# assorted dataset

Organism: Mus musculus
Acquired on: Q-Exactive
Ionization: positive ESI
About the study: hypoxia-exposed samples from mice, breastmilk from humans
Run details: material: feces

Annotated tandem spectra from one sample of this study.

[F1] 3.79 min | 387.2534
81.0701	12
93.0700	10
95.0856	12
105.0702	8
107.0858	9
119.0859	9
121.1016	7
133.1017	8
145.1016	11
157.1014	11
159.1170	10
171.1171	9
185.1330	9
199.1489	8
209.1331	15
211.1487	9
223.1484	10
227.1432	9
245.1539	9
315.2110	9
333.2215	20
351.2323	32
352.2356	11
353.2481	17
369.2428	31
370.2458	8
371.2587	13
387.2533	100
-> Assigned ions: 369.2428 C24H33O3+, 351.2323 C24H31O2+. Level 3: related to the [M+H-2H2O]+ ion of 3alpha,6beta,7beta,12alpha-Tetrahydroxy-5beta-cholan-24-oic Acid, CC(CCC(=O)O)C1CCC2C3C(O)C(O)C4CC(O)CCC4(C)C3CC(O)C12C, with -H2 (-2.0157 Da). Ion formula C24H35O4+. The formula is firmer than the structure.

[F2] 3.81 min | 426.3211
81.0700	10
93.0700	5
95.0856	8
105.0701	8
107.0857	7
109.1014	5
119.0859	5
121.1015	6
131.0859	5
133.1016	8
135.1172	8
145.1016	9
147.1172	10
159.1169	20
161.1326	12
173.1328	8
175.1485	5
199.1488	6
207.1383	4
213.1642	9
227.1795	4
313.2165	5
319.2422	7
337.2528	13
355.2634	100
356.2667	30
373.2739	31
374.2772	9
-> Fragment formulas: 373.2739 C24H37O3+, 355.2634 C24H35O2+, 159.1169 C12H15+. Muricholic acid, CC(CCC(=O)O)C1CCC2C3C(O)C(O)C4CC(O)CCC4(C)C3CCC12C or a close isomer (C24H40O5, [M+NH4]+).
Structure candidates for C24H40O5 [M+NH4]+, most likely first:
  0.47 Muricholic acid, CC(CCC(=O)O)C1CCC2C3C(O)C(O)C4CC(O)CCC4(C)C3CCC12C
  0.05 CC(CCC(=O)O)C1CCC2C3C(O)CC4CC(O)CCC4(C)C3C(O)CC12C
  0.48 none of these

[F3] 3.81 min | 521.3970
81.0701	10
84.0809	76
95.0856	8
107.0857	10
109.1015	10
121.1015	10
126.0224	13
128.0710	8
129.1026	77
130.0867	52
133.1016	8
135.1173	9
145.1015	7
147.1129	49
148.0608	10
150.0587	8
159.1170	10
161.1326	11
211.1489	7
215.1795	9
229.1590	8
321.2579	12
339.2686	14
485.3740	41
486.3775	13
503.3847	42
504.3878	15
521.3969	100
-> Peaks explained: 129.1026 C6H13N2O+, 84.0809 C5H10N+. Likely formula C30H52N2O5 ([M+H]+, ion C30H53N2O5+).

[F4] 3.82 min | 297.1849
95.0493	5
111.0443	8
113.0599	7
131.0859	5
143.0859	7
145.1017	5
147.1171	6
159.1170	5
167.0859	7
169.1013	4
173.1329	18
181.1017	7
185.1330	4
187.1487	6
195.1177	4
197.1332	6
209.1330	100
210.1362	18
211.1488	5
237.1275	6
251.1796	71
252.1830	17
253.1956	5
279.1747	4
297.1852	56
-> Assigned ions: 251.1796 C19H23+, 209.1330 C16H17+. Ion formula C20H25O2+; adduct and structure open.

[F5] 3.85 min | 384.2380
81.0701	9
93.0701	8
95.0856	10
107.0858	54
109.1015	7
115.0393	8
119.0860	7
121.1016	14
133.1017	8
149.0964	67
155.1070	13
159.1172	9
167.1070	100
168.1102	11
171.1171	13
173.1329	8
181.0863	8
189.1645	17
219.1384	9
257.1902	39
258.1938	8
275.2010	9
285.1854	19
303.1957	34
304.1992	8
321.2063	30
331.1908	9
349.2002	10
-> Assigned ions: 257.1902 C18H25O+, 167.1070 C10H15O2+, 149.0964 C10H13O+, 107.0858 C8H11+. Likely formula C20H30O6 ([M+NH4]+, ion C20H34NO6+).

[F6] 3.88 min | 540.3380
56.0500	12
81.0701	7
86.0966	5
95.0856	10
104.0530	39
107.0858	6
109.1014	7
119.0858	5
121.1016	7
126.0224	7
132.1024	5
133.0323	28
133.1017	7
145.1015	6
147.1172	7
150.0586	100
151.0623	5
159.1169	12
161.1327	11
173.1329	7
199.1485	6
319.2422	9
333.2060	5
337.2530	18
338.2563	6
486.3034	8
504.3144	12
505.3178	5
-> Fragment formulas: 150.0586 C5H12NO2S+, 133.0323 C5H9O2S+, 104.0530 C4H10NS+. Likely formula C29H49NO6S ([M+H]+, ion C29H50NO6S+).

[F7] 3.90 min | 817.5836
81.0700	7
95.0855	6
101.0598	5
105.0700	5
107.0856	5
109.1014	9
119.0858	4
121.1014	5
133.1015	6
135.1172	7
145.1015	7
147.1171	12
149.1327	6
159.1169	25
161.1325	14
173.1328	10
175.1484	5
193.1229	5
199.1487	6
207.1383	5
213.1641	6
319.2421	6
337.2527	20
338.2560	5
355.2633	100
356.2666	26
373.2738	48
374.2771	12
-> Fragments: 373.2738 C24H37O3+, 355.2633 C24H35O2+. Ion formula C48H81O10+; adduct and structure open. Class: Steroids and steroid derivatives.
Structure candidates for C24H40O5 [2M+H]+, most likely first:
  0.30 Muricholic acid, CC(CCC(=O)O)C1CCC2C3C(O)C(O)C4CC(O)CCC4(C)C3CCC12C
  0.70 none of these

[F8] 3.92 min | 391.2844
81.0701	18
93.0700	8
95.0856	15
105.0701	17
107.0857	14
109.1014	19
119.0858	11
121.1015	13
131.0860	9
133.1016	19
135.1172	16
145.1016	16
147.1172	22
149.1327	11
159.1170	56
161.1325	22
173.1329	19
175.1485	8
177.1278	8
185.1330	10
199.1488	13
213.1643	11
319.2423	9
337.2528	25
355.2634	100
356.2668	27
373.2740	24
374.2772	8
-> Assigned ions: 373.2740 C24H37O3+, 355.2634 C24H35O2+, 337.2528 C24H33O+, 161.1325 C12H17+, 159.1170 C12H15+, 147.1172 C11H15+. Likely formula C24H38O4 ([M+H]+, ion C24H39O4+).
Structure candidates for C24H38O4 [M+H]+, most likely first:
  0.06 3beta,6beta-Dihydroxychol-4-en-24-oic Acid, CC(CCC(=O)O)C1CCC2C3CC(O)C4=CC(O)CCC4(C)C3CCC12C
  0.06 3beta,7beta-Dihydroxychol-5-en-24-oic Acid, CC(CCC(=O)O)C1CCC2C3C(O)C=C4CC(O)CCC4(C)C3CCC12C
  0.88 none of these

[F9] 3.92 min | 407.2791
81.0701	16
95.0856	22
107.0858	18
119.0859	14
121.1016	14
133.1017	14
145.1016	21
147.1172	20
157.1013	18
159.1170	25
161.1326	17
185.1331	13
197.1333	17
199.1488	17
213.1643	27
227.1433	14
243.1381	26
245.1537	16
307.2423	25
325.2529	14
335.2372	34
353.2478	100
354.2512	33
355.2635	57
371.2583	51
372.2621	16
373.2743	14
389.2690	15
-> The precursor loses H4O2 (two waters) to 371.2583. C24H38O5, [M+H]+: 3-alpha-7-beta-12-keto or an isomer (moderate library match). CC(CCC(=O)O)C1CCC2C3C(O)CC4CC(O)CCC4(C)C3CC(=O)C12C

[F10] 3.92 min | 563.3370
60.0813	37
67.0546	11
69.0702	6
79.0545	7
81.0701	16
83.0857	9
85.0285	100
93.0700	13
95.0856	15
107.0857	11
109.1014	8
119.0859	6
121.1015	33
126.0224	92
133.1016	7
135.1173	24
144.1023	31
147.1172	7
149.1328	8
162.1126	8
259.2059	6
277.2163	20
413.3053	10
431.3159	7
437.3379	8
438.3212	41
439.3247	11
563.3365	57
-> Assigned ions: 438.3212 C25H44NO5+, 126.0224 C2H8NO3S+, 85.0285 C4H5O2+. Likely formula C27H50N2O8S ([M+H]+, ion C27H51N2O8S+).
Structure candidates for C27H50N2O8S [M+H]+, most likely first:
  0.19 C[N+](C)(C)CC(CC(=O)[O-])OC(=O)CCCCCCCC=CCCCCCCCC(=O)NCCS(=O)(=O)O (in silico)
  0.81 none of these

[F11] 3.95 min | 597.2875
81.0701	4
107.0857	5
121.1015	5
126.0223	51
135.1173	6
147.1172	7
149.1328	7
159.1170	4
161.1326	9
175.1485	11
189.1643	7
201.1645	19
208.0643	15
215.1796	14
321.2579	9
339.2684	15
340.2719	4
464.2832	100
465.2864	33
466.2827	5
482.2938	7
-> Peaks explained: 339.2684 C24H35O+, 215.1796 C16H23+, 208.0643 C7H14NO4S+, 201.1645 C15H21+, 175.1485 C13H19+, 126.0223 C2H8NO3S+. Taurochenodeoxycholic acid 3-sulfate, CC(CCC(=O)NCCS(=O)(=O)O)C1CCC2C3C(O)CC4CC(OS(=O)(=O)O)CCC4(C)C3CCC12C or a close isomer (C26H45NO9S2, [M+NH4]+).
Structure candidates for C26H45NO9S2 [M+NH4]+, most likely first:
  0.38 Taurochenodeoxycholic acid 3-sulfate, CC(CCC(=O)NCCS(=O)(=O)O)C1CCC2C3C(O)CC4CC(OS(=O)(=O)O)CCC4(C)C3CCC12C
  0.12 Taurochenodeoxycholic acid 7-sulfate, CC(CCC(=O)NCCS(=O)(=O)O)C1CCC2C3C(OS(=O)(=O)O)CC4CC(O)CCC4(C)C3CCC12C
  0.09 taurodeoxycholic acid 3-sulfate, CC(CCC(=O)NCCS(=O)(=O)O)C1CCC2C3CCC4CC(OS(=O)(=O)O)CCC4(C)C3CC(O)C12C
  0.41 none of these

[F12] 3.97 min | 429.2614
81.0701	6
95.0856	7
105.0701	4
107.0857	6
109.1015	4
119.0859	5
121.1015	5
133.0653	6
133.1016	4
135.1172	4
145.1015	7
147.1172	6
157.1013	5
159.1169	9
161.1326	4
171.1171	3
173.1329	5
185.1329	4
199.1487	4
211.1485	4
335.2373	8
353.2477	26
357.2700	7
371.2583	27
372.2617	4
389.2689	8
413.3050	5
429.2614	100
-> Likely formula C24H38O5 ([M+Na]+, ion C24H38NaO5+). Class: Steroids and steroid derivatives.
Structure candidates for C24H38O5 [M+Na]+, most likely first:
  0.09 3alpha,6beta,7beta-Trihydroxy-5beta-chol-22-en-24-oic Acid, CC(C=CC(=O)O)C1CCC2C3C(O)C(O)C4CC(O)CCC4(C)C3CCC12C
  0.09 7-Ketodeoxycholic acid, CC(CCC(=O)O)C1CCC2C3C(=O)CC4CC(O)CCC4(C)C3CC(O)C12C
  0.82 none of these

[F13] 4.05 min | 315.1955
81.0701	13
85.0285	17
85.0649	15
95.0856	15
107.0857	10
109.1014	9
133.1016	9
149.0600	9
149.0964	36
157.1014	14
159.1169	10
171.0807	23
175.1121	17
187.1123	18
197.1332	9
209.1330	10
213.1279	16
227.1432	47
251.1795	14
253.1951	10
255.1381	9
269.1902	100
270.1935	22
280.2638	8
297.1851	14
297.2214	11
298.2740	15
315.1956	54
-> Peaks explained: 269.1902 C19H25O+, 227.1432 C16H19O+. Ion formula C20H27O3+; adduct and structure open.

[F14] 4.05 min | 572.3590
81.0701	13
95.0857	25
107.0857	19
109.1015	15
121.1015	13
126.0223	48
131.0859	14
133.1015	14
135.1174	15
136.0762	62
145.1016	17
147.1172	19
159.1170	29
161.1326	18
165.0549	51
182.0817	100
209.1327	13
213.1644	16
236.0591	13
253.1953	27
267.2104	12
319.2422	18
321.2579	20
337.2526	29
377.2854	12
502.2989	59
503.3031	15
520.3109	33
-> Fragments: 182.0817 C9H12NO3+, 136.0762 C8H10NO+. Likely formula C33H49NO7 ([M+H]+, ion C33H50NO7+).

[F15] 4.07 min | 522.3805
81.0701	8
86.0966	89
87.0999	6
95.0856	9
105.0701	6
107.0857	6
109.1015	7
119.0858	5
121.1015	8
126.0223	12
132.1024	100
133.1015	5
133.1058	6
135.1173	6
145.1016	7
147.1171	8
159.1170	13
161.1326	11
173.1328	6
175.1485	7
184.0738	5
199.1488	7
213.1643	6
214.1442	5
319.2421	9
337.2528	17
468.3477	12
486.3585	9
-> Fragment formulas: 132.1024 C6H14NO2+, 86.0966 C5H12N+. Likely formula C30H51NO6 ([M+H]+, ion C30H52NO6+).
Structure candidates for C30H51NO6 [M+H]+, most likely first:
  0.20 CC(C)CC(NC(=O)CCC(C)C1CCC2C3C(O)C(O)C4CC(O)CCC4(C)C3CCC12C)C(=O)O (in silico)
  0.03 Ile/Leu-gMCA, CCC(C)C(NC(=O)CCC(C)C1CCC2C3C(O)C(O)C4CC(O)CCC4(C)C3CCC12C)C(=O)O (in silico)
  0.77 none of these

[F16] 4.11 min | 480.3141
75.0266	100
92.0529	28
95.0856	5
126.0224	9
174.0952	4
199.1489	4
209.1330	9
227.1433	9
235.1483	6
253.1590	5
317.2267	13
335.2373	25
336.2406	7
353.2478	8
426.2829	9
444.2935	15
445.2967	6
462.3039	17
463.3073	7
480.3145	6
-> Main product ions: 462.3039 C27H44NO3S+, 444.2935 C27H42NO2S+, 335.2373 C24H31O+, 317.2267 C24H29+, 92.0529 C3H10NS+, 75.0266 C3H7S+. Likely formula C27H45NO4S ([M+H]+, ion C27H46NO4S+). Class: Steroids and steroid derivatives.
Structure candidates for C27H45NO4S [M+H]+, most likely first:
  0.14 CSCCNC(=O)CCC(C)C1CCC2C3C(O)CC4CC(O)CCC4(C)C3CC(=O)C12C (in silico)
  0.86 none of these

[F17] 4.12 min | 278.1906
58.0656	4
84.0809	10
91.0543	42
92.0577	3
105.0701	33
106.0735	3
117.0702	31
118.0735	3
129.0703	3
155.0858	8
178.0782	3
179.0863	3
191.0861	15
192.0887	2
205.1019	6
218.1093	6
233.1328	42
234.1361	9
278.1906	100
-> Losses: C2H7N (dimethylamine or ethylamine) to 233.1328. Diagnostic: 91.0543 benzyl/tropylium. Amitriptyline, C20H23N, [M+H]+, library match (level 2). SMILES CN(C)CCC=C1c2ccccc2CCc2ccccc21

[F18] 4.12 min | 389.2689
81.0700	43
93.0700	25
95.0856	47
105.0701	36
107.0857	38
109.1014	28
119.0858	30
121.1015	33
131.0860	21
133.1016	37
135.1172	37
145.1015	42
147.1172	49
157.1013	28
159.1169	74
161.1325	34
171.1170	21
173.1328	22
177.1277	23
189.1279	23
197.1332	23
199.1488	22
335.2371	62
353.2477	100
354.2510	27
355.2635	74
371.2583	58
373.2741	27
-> Fragments: 353.2477 C24H33O2+, 159.1169 C12H15+. Ion formula C24H37O4+; adduct and structure open.

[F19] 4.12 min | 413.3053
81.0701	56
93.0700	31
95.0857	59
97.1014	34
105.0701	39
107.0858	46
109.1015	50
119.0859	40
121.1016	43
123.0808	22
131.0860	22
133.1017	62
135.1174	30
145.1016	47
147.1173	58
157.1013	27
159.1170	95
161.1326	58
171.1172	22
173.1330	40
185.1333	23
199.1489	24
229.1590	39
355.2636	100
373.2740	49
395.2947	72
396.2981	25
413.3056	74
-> Fragments: 395.2947 C27H39O2+, 355.2636 C24H35O2+, 159.1170 C12H15+. Ion formula C27H41O3+; adduct and structure open.

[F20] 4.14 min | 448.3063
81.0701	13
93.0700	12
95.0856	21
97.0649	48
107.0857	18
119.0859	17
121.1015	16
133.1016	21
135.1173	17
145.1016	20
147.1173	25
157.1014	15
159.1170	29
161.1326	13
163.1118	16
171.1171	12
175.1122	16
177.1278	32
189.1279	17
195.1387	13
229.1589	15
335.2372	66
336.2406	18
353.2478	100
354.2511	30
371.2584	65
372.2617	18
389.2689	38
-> Fragments: 389.2689 C24H37O4+, 371.2584 C24H35O3+, 353.2478 C24H33O2+, 335.2372 C24H31O+, 177.1278 C12H17O+, 97.0649 C6H9O+. Likely formula C26H38O5 ([M+NH4]+, ion C26H42NO5+). Class: Steroids and steroid derivatives.

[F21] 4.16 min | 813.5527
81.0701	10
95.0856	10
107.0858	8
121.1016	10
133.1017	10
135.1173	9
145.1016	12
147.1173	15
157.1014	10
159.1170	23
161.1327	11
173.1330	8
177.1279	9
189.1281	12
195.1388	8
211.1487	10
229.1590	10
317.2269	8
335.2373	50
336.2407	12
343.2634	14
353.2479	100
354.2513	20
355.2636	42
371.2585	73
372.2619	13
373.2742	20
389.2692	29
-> Peaks explained: 389.2692 C24H37O4+, 371.2585 C24H35O3+, 355.2636 C24H35O2+, 353.2479 C24H33O2+, 335.2373 C24H31O+, 159.1170 C12H15+. Ion formula C48H77O10+; adduct and structure open.
Structure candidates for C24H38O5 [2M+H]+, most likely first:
  0.14 CC(CCC(=O)O)C1CCC2C3C(O)C(=O)C4CC(O)CCC4(C)C3CCC12C
  0.86 none of these

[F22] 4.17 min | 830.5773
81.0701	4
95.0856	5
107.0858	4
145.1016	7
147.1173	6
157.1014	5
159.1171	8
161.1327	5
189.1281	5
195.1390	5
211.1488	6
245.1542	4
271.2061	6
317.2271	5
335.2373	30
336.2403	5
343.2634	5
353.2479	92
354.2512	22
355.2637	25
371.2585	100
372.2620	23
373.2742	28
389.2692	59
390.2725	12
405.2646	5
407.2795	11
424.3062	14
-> Likely formula C24H38O5 ([2M+NH4]+, ion C48H80NO10+). Another ion of the same compound would help confirm this.
